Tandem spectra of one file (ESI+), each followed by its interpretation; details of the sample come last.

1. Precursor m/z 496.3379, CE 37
dominant [above 30% of base peak]: 104.107 [C5H14NO+], 184.073 [C5H15NO4P+]. intermediate [10-30%]: 125.000 [C2H6O4P+]. minor [below 10%]: 105.111, 166.062 [C5H13NO3P+], 184.123, 184.145, 185.077, 313.272.
Assignment: lysophosphatidylcholine; LPC 16:0; C24H50NO7P; [M+H]+. tR 537 s.

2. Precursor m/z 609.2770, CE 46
dominant [above 30% of base peak]: 174.090 [C11H12NO+], 195.063 [C10H11O4+]. intermediate [10-30%]: 236.126 [C13H18NO3+], 365.186 [C27H25O+], 397.208. minor [below 10%]: 115.054, 139.074, 144.086, 147.078, 148.074 [C9H10NO+], 152.047, 156.081, 158.058, 160.072, 188.103, 192.099, 200.102, 215.113, 224.122, 226.120, 251.116, 264.192, 276.132, 310.140, 336.154, 366.187, 368.177, 402.153.
Assignment: Level 3: C33H40N2O9 | [M+H]+ | Reserpine or isomer | COC(=O)C1C2CC3c4[nH]c5cc(OC)ccc5c4CCN3CC2CC(OC(=O)c2cc(OC)c(OC)c(OC)c2)C1OC. (Alkaloids and derivatives / Yohimbine alkaloids). tR 506 s.

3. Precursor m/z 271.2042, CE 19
dominant [above 30% of base peak]: 109.064 [C7H9O+], 121.101 [C9H13+], 157.101 [C12H13+], 159.115, 253.192, 271.203 [C19H27O+ (precursor)]. intermediate [10-30%]: 107.084, 109.100 [C8H13+], 123.079 [C8H11O+], 125.093, 133.099, 143.084 [C11H11+], 145.103, 147.115 [C11H15+], 149.095 [C10H13O+], 155.084 [C12H11+], 171.114, 173.131 [C13H17+], 175.148 [C13H19+], 177.124, 189.123. minor [below 10%]: 100.109, 105.069 [C8H9+], 121.066, 160.118, 161.128, 169.098, 213.162 [C16H21+].
Assignment: Composition C19H27O+; not identified further. tR 500 s.
Possible structures for C19H26O [M+H]+ (probability): 0.08 Androstadienoned, CC12C=CCC1C1CCC3=CC(=O)CCC3(C)C1CC2 | 0.05 CC12CCC(=O)C=C1CCC1C2CCC23CC2CCC13 | 0.05 CC1CC=C2C1CCC1C2CCC2=CC(=O)CCC21C | 0.82 other

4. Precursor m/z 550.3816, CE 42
dominant [above 30% of base peak]: 104.107 [C5H14NO+], 166.061 [C9H10O3+•], 184.072 [C5H15NO4P+]. intermediate [10-30%]: 125.000 [C2H6O4P+]. minor [below 10%]: 105.110, 107.084, 111.117, 116.053, 134.094, 135.117, 146.981, 149.095, 174.128, 176.021, 184.049, 185.077, 186.089, 206.023, 207.020 [C10H8O3P+], 210.076, 225.028, 265.099, 266.093 [C13H17NO3P+], 283.102, 284.105, 321.209, 401.271, 489.276.
Assignment: [M+H]+ of LPC 20:1, C28H56NO7P. tR 579 s.

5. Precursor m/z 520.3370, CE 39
dominant [above 30% of base peak]: 104.106 [C5H14NO+], 184.073 [C5H15NO4P+]. intermediate [10-30%]: 124.999 [C2H6O4P+]. minor [below 10%]: 105.111, 133.101, 166.061 [C5H13NO3P+], 184.145, 185.075, 236.103, 258.106, 337.271, 459.246.
Assignment: [M+H]+ of LPC 18:2, C26H50NO7P (rule-based lipid annotation). Double-bond position and branching are not determined. tR 521 s.

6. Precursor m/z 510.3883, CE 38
dominant [above 30% of base peak]: 104.107 [C5H14NO+], 184.072 [C5H15NO4P+]. intermediate [10-30%]: 124.999 [C2H6O4P+]. minor [below 10%]: 101.104, 105.071, 105.111, 112.074, 116.050, 118.047, 121.098, 123.115, 127.002, 159.115, 163.146, 166.061, 181.025 [C5H10O5P+], 183.122, 185.074, 196.131, 207.170, 217.192, 233.124, 240.094, 242.104, 360.240, 365.747, 451.270.
Assignment: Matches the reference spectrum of LPC O-18:0: C26H56NO6P, ion [M+H]+. (ether lysophosphatidylcholine). tR 592 s.

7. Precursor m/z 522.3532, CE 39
dominant [above 30% of base peak]: 104.107 [C5H14NO+], 184.073 [C5H15NO4P+]. intermediate [10-30%]: 125.000 [C2H6O4P+]. minor [below 10%]: 105.110, 166.061 [C5H13NO3P+], 184.144, 185.078.
Assignment: LPC 18:1, C26H52NO7P, [M+H]+; lysophosphatidylcholine by its class-specific fragments. Double-bond position and branching are not determined. tR 534 s.

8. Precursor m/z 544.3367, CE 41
dominant [above 30% of base peak]: 104.107 [C5H14NO+], 184.072 [C5H15NO4P+]. intermediate [10-30%]: 124.999 [C2H6O4P+]. minor [below 10%]: 105.107, 117.091, 121.102, 129.052, 146.978, 147.116, 166.061, 185.074.
Assignment: Fragments are those of a lysophosphatidylcholine. Mass fits LPC 20:4, C28H50NO7P, as [M+H]+. The chain is known only by its carbons and double bonds. tR 515 s.

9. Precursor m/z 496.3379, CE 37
dominant [above 30% of base peak]: 104.106 [C5H14NO+], 184.073 [C5H15NO4P+]. intermediate [10-30%]: 125.000 [C2H6O4P+]. minor [below 10%]: 105.109, 109.100, 126.001, 155.104, 163.013, 166.061, 185.075, 194.152, 311.214, 313.271 [C19H37O3+].
Assignment: lysophosphatidylcholine; LPC 16:0; C24H50NO7P; [M+H]+. tR 579 s.

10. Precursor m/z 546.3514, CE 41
dominant [above 30% of base peak]: 104.107 [C5H14NO+], 184.072 [C5H15NO4P+]. intermediate [10-30%]: 124.999 [C2H6O4P+], 166.061 [C5H13NO3P+]. minor [below 10%]: 105.069, 105.107, 111.115, 119.083, 121.102, 133.100, 135.120, 146.981, 146.993, 185.075, 202.107, 258.107, 327.125, 339.288, 485.259.
Assignment: Ion C28H53NO7P+, likely [M+H]+ of C28H52NO7P; structure open. Likely class: Glycerophospholipids. tR 553 s.

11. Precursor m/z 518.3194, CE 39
dominant [above 30% of base peak]: 104.106 [C5H14NO+], 146.981 [C2H5NaO4P+], 184.072. intermediate [10-30%]: 313.272 [C19H37O3+], 459.245 [C21H41NaO7P+]. minor [below 10%]: 105.109, 107.047, 109.104, 111.044, 117.091, 124.999, 125.058, 125.097, 133.096, 151.143, 154.043, 154.073, 155.099, 166.062, 175.107, 185.087, 239.235 [C16H31O+], 257.241, 290.931, 457.225, 460.244, 462.273, 501.280.
Assignment: [M+Na]+ of LPC 16:0, C24H50NO7P. tR 518 s.

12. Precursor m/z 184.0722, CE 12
dominant [above 30% of base peak]: 124.999 [C2H6O4P+], 184.072 [C5H15NO4P+ (precursor)]. minor [below 10%]: 104.106, 125.030, 125.104, 126.019, 127.024, 129.069, 142.078, 153.069, 166.062 [C5H13NO3P+], 167.084.
Assignment: Composition C5H15NO4P+; not identified further. Possibly formed in the source. tR 550 s.

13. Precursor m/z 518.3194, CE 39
dominant [above 30% of base peak]: 104.107 [C5H14NO+]. intermediate [10-30%]: 146.982 [C2H5NaO4P+], 313.276 [C22H35N+•], 459.244 [C21H41NaO7P+]. minor [below 10%]: 105.068, 105.108, 109.101, 127.145, 133.088, 137.136, 139.109, 147.985, 164.944, 166.060, 176.991, 192.952, 258.247, 260.901, 314.281, 415.221 [C19H37NaO6P+], 460.254.
Assignment: Tentative: LPC 16:0 (C24H50NO7P, [M+Na]+). Branching and the place of the chain on the backbone are not determined. Belongs to lysophosphatidylcholine. tR 556 s.

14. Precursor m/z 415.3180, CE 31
dominant [above 30% of base peak]: 109.064 [C7H9O+], 119.084 [C9H11+]. intermediate [10-30%]: 105.069 [C8H9+], 107.084 [C8H11+], 109.100 [C8H13+], 121.100 [C9H13+], 123.079 [C8H11O+], 125.097, 133.100 [C10H13+], 147.116 [C11H15+], 149.130, 159.116 [C12H15+], 173.131 [C13H17+], 177.126 [C12H17O+], 357.143. minor [below 10%]: 113.060 [C6H9O2+], 121.063 [C8H9O+], 123.114, 131.083, 145.099, 153.128, 163.112, 175.111 [C12H15O+], 187.145, 199.144, 253.199, 281.225 [C21H29+], 358.149.
Assignment: Ion C27H43O3+, likely [M+H]+ of C27H42O3; structure open. Likely class: Steroids and steroid derivatives. tR 504 s.

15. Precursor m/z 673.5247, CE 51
dominant [above 30% of base peak]: 184.072 [C5H15NO4P+]. intermediate [10-30%]: 124.999 [C2H6O4P+]. minor [below 10%]: 104.107, 105.071, 107.085, 109.027, 109.099, 111.078, 121.098, 123.112, 125.106, 127.078, 135.121, 141.121, 147.116, 149.130, 151.072, 159.111, 165.084, 166.060, 167.104, 171.100, 175.148, 192.149, 202.092, 261.218, 264.270, 282.218.
Assignment: [M+H]+ of SM 32:2;O2, C37H73N2O6P (rule-based lipid annotation). Only the total of carbons and double bonds is known. tR 627 s.

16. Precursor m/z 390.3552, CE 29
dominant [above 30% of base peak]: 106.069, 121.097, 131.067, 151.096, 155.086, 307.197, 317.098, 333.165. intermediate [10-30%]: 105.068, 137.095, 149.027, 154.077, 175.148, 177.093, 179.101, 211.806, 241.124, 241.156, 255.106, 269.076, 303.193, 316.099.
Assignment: No confident match or formula. tR 541 s.

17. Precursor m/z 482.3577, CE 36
dominant [above 30% of base peak]: 104.106 [C5H14NO+], 124.999 [C2H6O4P+]. intermediate [10-30%]: 166.061, 181.025 [C5H10O5P+], 184.072 [C5H15NO4P+]. minor [below 10%]: 105.070, 105.109, 106.071, 123.117, 137.132, 151.014, 163.014, 167.065, 185.082, 224.104, 240.098 [C8H19NO5P+], 480.346.
Assignment: Tentative: LPC O-16:0 (C24H52NO6P, [M+H]+). The spectrum gives chain length, not branching or attachment site. (ether lysophosphatidylcholine). tR 547 s.

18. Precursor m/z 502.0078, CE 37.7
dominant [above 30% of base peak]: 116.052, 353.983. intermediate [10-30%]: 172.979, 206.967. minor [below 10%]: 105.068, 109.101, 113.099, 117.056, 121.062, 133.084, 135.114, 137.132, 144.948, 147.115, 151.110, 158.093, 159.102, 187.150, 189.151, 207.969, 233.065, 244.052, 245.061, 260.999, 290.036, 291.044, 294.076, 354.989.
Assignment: Unknown. tR 592 s.

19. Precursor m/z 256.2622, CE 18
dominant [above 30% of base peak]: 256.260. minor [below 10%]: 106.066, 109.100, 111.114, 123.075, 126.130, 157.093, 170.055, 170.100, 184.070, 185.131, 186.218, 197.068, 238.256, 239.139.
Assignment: Unassigned. tR 592 s.

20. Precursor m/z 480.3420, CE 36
dominant [above 30% of base peak]: 104.107 [C5H14NO+], 124.999 [C2H6O4P+], 163.014, 166.062 [C5H13NO3P+], 184.071 [C5H15NO4P+]. intermediate [10-30%]: 181.023, 478.325. minor [below 10%]: 104.085, 105.110, 109.104, 110.111, 111.114, 123.086, 135.115, 136.998, 144.090, 164.016, 167.064, 183.027, 195.117, 214.154, 227.142, 239.246, 240.096, 283.265, 302.175, 395.325, 419.252.
Assignment: Level 3: C24H50NO6P | [M+H]+ | LPC O-16:1 or isomer. Double-bond position and branching are not determined. (ether lysophosphatidylcholine). tR 547 s.

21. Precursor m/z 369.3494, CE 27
dominant [above 30% of base peak]: 105.069 [C8H9+], 107.084, 109.101 [C8H13+], 119.085 [C9H11+], 121.100 [C9H13+], 123.117, 133.101 [C10H13+], 135.116 [C10H15+], 147.116 [C11H15+], 161.131 [C12H17+]. intermediate [10-30%]: 111.114, 148.118, 149.131 [C11H17+], 150.134, 159.115 [C12H15+], 163.147 [C12H19+], 175.146, 189.163 [C14H21+], 193.192, 201.160, 215.178 [C16H23+], 243.208 [C18H27+], 256.212, 312.168, 353.210, 354.212, 369.350 [C27H45+ (precursor)]. minor [below 10%]: 297.148.
Assignment: Composition C27H45+; not identified further. Likely class: Steroids and steroid derivatives. tR 614 s.

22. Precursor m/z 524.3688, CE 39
dominant [above 30% of base peak]: 104.107 [C5H14NO+], 184.073 [C5H15NO4P+]. intermediate [10-30%]: 125.000 [C2H6O4P+]. minor [below 10%]: 104.145, 105.110, 166.062 [C5H13NO3P+], 184.144, 184.162, 185.075.
Assignment: [M+H]+ of LPC 18:0, C26H54NO7P (rule-based lipid annotation). The spectrum gives chain length, not branching or attachment site. tR 579 s.

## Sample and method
Source: Homo sapiens
Instrument: Agilent 6550 QTOF
Sample: material: follicular fluid; clinical group: unexplained infertility; method: RPLC positive mode; sample source: Follicular fluid; fertility status: UI
Study: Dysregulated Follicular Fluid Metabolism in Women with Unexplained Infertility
